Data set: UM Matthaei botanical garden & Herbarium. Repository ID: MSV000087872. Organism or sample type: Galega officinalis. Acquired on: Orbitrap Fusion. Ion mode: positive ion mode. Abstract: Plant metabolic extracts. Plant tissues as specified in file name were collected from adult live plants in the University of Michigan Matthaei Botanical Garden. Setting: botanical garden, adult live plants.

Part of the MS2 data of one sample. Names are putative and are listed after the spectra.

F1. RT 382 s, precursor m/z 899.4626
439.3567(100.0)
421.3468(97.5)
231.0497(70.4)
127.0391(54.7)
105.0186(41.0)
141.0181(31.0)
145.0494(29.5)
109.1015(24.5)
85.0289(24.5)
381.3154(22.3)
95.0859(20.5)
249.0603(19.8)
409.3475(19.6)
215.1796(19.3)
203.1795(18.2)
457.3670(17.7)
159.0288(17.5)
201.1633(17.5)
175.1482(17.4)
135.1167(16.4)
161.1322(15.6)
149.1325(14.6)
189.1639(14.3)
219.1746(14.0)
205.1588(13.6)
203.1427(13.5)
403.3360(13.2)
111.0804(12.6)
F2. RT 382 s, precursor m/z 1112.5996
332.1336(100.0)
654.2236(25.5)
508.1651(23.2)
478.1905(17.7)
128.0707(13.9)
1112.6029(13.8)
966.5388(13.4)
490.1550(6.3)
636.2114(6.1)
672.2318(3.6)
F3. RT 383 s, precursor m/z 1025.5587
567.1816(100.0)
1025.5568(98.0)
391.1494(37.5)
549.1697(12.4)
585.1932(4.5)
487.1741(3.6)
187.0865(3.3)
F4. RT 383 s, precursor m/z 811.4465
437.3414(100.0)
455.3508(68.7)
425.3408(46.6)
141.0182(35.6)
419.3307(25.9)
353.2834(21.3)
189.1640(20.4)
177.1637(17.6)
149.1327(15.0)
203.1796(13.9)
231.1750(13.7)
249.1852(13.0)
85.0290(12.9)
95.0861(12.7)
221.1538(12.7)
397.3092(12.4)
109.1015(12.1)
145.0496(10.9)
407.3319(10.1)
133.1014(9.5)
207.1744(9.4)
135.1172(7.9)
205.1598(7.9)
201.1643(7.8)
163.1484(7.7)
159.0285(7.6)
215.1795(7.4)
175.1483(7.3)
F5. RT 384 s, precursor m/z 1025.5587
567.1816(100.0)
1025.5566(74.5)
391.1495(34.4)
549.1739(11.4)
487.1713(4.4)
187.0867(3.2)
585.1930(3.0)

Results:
F1 (899.4626): Likely formula C45H70O18 ([M+H]+, ion C45H71O18+).
Peaks: 457.3670 = C30H49O3+ | 439.3567 = C30H47O2+ | 421.3468 = C30H45O+ | 409.3475 = C29H45O+ | 403.3360 = C30H43+ | 381.3154 = C27H41O+ | 249.0603 = C9H13O8+ | 231.0497 = C9H11O7+ | 219.1746 = C15H23O+ | 215.1796 = C16H23+ | 205.1588 = C14H21O+ | 203.1795 = C15H23+ | 203.1427 = C14H19O+ | 201.1633 = C15H21+ | 189.1639 = C14H21+ | 175.1482 = C13H19+ | 161.1322 = C12H17+ | 159.0288 = C6H7O5+ | 145.0494 = C6H9O4+ | 141.0181 = C6H5O4+ | 135.1167 = C10H15+ | 127.0391 = C6H7O3+ | 111.0804 = C7H11O+ | 109.1015 = C8H13+ | 105.0186 = C3H5O4+ | 95.0859 = C7H11+ | 85.0289 = C4H5O2+
F2 (1112.5996): No confident match or formula.
F3 (1025.5587): No confident match or formula.
F4 (811.4465): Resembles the [M+H]+ spectrum of Cauloside C (CC1(C)CCC2(C(=O)O)CCC3(C)C(=CCC4C5(C)CCC(OC6OCC(O)C(O)C6OC6OC(CO)C(O)C(O)C6O)C(C)(CO)C5CCC43C)C2C1, m/z 767.4576); the precursor differs by +CO2. So [M+H]+ of C42H66O15. Treat the relationship as a lead only.
Peaks: 455.3508 = C30H47O3+ | 437.3414 = C30H45O2+ | 425.3408 = C29H45O2+ | 397.3092 = C27H41O2+ | 249.1852 = C16H25O2+ | 221.1538 = C14H21O2+ | 215.1795 = C16H23+ | 207.1744 = C14H23O+ | 203.1796 = C15H23+ | 201.1643 = C15H21+ | 189.1640 = C14H21+ | 177.1637 = C13H21+ | 175.1483 = C13H19+ | 163.1484 = C12H19+ | 159.0285 = C6H7O5+ | 145.0496 = C6H9O4+ | 141.0182 = C6H5O4+ | 135.1172 = C10H15+ | 133.1014 = C10H13+ | 109.1015 = C8H13+ | 95.0861 = C7H11+ | 85.0290 = C4H5O2+
F5 (1025.5587): Unknown.
